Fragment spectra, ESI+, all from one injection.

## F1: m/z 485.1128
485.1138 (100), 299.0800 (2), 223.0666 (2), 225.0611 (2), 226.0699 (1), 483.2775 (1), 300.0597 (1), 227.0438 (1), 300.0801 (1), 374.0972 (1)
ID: Composition C23H21F3N2NaO3S+; not identified further. Another ion of the same compound would help confirm this. Observed at 589 s.
Peak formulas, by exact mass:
- 485.1138: C23H21F3N2NaO3S+ precursor
- 225.0611: C9H9F3N2Na+

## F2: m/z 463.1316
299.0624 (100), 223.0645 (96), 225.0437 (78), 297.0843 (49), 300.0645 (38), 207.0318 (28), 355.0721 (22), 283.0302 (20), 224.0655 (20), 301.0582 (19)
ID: Composition C23H22F3N2O3S+; not identified further. Observed at 589 s.
Peak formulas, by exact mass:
- 301.0582: C16H8F3N2O+

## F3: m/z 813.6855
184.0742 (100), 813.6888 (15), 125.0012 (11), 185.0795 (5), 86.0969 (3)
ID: Lipid: SM 42:2;O2 (C47H93N2O6P, [M+H]+). Observed at 591 s.
Peak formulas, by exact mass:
- 813.6888: C47H94N2O6P+ precursor
- 184.0742: C5H15NO4P+

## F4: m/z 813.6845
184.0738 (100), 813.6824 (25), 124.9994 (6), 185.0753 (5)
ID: [M+H]+ of SM 42:2;O2, C47H93N2O6P (rule-based lipid annotation). Only the total of carbons and double bonds is known. Observed at 593 s.
Peak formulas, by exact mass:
- 813.6824: C47H94N2O6P+ precursor
- 184.0738: C5H15NO4P+
- 124.9994: C2H6O4P+

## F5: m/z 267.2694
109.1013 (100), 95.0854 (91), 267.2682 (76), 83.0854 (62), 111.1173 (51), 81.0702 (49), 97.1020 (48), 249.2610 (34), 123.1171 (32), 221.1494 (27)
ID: Composition C18H35O+; not identified further. Observed at 609 s.
Peak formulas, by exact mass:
- 267.2682: C18H35O+ precursor
- 123.1171: C9H15+
- 111.1173: C8H15+
- 109.1013: C8H13+
- 97.1020: C7H13+
- 95.0854: C7H11+
- 83.0854: C6H11+
- 81.0702: C6H9+

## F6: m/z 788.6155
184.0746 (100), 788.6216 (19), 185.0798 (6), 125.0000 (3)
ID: Lipid: PC 36:1 (C44H86NO8P, [M+H]+). Observed at 613 s.

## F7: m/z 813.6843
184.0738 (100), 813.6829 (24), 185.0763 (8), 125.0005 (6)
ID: Fragments are those of a sphingomyelin. Mass fits SM 42:2;O2, C47H93N2O6P, as [M+H]+. Observed at 625 s.
Peak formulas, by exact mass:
- 813.6829: C47H94N2O6P+ precursor
- 184.0738: C5H15NO4P+
- 125.0005: C2H6O4P+

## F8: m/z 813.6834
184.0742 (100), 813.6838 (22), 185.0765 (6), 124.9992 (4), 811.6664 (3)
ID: SM 42:2;O2, C47H93N2O6P, [M+H]+; sphingomyelin by its class-specific fragments. Observed at 627 s.
Peak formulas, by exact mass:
- 813.6838: C47H94N2O6P+ precursor
- 184.0742: C5H15NO4P+
- 124.9992: C2H6O4P+

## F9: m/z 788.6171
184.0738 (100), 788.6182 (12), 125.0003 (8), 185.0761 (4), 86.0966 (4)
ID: PC 36:1, C44H86NO8P, [M+H]+; phosphatidylcholine by its class-specific fragments. Only the total of carbons and double bonds is known. Observed at 649 s.
Peak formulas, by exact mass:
- 788.6182: C44H87NO8P+ precursor
- 184.0738: C5H15NO4P+
- 125.0003: C2H6O4P+

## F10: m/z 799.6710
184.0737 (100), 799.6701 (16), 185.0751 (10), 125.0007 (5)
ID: sphingomyelin; SM 41:2;O2; C46H91N2O6P; [M+H]+. Only the total of carbons and double bonds is known. Observed at 650 s.
Peak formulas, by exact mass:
- 799.6701: C46H92N2O6P+ precursor
- 184.0737: C5H15NO4P+
- 125.0007: C2H6O4P+

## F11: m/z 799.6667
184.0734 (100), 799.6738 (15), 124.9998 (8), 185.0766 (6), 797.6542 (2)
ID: SM 41:2;O2, C46H91N2O6P, [M+H]+; sphingomyelin by its class-specific fragments. Observed at 650 s.
Peak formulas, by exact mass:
- 799.6738: C46H92N2O6P+ precursor
- 184.0734: C5H15NO4P+
- 124.9998: C2H6O4P+

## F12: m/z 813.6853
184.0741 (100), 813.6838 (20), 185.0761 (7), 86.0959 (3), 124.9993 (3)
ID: Fragments are those of a sphingomyelin. Mass fits SM 42:2;O2, C47H93N2O6P, as [M+H]+. Only the total of carbons and double bonds is known. Observed at 658 s.
Peak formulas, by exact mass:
- 813.6838: C47H94N2O6P+ precursor
- 184.0741: C5H15NO4P+

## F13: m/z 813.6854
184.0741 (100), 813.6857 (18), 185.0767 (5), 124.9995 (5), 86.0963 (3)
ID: Level 3: SM 42:2;O2 | C47H93N2O6P | [M+H]+. Observed at 659 s.
Peak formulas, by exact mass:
- 813.6857: C47H94N2O6P+ precursor
- 184.0741: C5H15NO4P+
- 124.9995: C2H6O4P+

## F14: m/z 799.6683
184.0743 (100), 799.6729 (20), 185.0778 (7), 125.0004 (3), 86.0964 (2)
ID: SM 41:2;O2, C46H91N2O6P, [M+H]+; sphingomyelin by its class-specific fragments. Only the total of carbons and double bonds is known. Observed at 681 s.

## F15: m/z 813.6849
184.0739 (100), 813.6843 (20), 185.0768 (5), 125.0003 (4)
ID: Lipid: SM 42:2;O2 (C47H93N2O6P, [M+H]+). Observed at 693 s.
Peak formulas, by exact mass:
- 813.6843: C47H94N2O6P+ precursor
- 184.0739: C5H15NO4P+
- 125.0003: C2H6O4P+

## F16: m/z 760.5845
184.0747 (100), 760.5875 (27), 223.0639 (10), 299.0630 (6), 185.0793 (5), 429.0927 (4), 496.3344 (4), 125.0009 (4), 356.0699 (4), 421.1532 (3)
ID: Fragments are those of a phosphatidylcholine. Mass fits PC 34:1, C42H82NO8P, as [M+H]+. Sum composition; the individual chains are not resolved. Observed at 756 s.
Peak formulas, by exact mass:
- 760.5875: C42H83NO8P+ precursor
- 184.0747: C12H10NO+

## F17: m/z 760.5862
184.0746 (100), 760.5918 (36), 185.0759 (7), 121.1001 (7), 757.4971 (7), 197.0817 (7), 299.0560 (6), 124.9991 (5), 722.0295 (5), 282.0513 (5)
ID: PC 34:1, C42H82NO8P, [M+H]+; phosphatidylcholine by its class-specific fragments. Only the total of carbons and double bonds is known. Observed at 756 s.
Peak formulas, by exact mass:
- 760.5918: C42H83NO8P+ precursor
- 197.0817: C10H13O4+
- 124.9991: C2H6O4P+

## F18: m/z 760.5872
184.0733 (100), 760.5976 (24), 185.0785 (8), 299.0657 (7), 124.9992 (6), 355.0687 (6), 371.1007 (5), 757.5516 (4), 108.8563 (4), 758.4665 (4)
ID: Level 3: PC 34:1 | C42H82NO8P | [M+H]+. Observed at 757 s.
Peak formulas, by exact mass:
- 184.0733: C5H15NO4P+
- 124.9992: C2H6O4P+

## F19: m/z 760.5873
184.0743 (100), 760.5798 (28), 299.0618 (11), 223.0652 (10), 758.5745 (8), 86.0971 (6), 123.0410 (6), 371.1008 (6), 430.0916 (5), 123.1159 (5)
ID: PC 34:1, C42H82NO8P, [M+H]+; phosphatidylcholine by its class-specific fragments. Observed at 760 s.
Peak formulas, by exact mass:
- 184.0743: C5H15NO4P+
- 123.1159: C9H15+
- 86.0971: C5H12N+

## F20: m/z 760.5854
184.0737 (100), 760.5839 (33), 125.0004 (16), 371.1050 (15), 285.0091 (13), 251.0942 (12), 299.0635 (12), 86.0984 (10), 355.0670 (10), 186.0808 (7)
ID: Fragments are those of a phosphatidylcholine. Mass fits PC 34:1, C42H82NO8P, as [M+H]+. Observed at 761 s.
Peak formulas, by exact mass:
- 760.5839: C42H83NO8P+ precursor
- 184.0737: C5H15NO4P+
- 125.0004: C2H6O4P+

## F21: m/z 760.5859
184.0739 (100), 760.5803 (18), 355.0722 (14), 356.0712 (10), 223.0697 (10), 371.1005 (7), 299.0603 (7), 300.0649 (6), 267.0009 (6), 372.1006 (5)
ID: phosphatidylcholine; PC 34:1; C42H82NO8P; [M+H]+. Sum composition; the individual chains are not resolved. Observed at 764 s.
Peak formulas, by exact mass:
- 760.5803: C42H83NO8P+ precursor
- 184.0739: C5H15NO4P+

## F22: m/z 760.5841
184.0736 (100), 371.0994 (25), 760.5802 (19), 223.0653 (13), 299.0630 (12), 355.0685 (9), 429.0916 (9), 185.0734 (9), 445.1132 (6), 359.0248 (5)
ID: Level 3: PC 34:1 | C42H82NO8P | [M+H]+. Observed at 765 s.
Peak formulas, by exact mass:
- 760.5802: C42H83NO8P+ precursor
- 184.0736: C5H15NO4P+

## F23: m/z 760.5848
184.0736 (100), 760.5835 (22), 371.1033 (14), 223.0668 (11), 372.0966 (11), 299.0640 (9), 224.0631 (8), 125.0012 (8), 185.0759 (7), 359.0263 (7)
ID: Level 3: PC 34:1 | C42H82NO8P | [M+H]+. Only the total of carbons and double bonds is known. Observed at 767 s.
Peak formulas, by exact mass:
- 760.5835: C42H83NO8P+ precursor
- 184.0736: C5H15NO4P+

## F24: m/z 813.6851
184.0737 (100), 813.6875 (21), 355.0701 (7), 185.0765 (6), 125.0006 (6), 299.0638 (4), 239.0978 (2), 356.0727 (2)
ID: [M+H]+ of SM 42:2;O2, C47H93N2O6P (rule-based lipid annotation). Observed at 792 s.
Peak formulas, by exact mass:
- 813.6875: C47H94N2O6P+ precursor
- 184.0737: C5H15NO4P+
- 125.0006: C2H6O4P+

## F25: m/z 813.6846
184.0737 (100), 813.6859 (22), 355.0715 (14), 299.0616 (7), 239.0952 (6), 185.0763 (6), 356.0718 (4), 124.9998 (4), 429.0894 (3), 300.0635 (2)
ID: [M+H]+ of SM 42:2;O2, C47H93N2O6P (rule-based lipid annotation). Observed at 795 s.
Peak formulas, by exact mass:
- 813.6859: C47H94N2O6P+ precursor
- 184.0737: C5H15NO4P+

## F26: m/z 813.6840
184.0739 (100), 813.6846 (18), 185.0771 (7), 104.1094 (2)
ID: sphingomyelin; SM 42:2;O2; C47H93N2O6P; [M+H]+. Observed at 827 s.
Peak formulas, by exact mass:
- 813.6846: C47H94N2O6P+ precursor
- 184.0739: C5H15NO4P+

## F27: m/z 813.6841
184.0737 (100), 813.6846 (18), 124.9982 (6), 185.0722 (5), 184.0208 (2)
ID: [M+H]+ of SM 42:2;O2, C47H93N2O6P (rule-based lipid annotation). Only the total of carbons and double bonds is known. Observed at 829 s.
Peak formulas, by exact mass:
- 813.6846: C47H94N2O6P+ precursor
- 184.0737: C5H15NO4P+
- 124.9982: C4HN2O3+

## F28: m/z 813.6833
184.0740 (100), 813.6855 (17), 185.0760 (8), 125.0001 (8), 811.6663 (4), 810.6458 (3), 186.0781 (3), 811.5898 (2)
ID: [M+H]+ of SM 42:2;O2, C47H93N2O6P (rule-based lipid annotation). Sum composition; the individual chains are not resolved. Observed at 861 s.
Peak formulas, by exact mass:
- 813.6855: C47H94N2O6P+ precursor
- 184.0740: C5H15NO4P+
- 125.0001: C2H6O4P+

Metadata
Instrument: maXis 4G
Run type: blank
Project: Nobel twin study blood plasma
Tags: blood, serum, twins, NAFLD, Cirrhosis
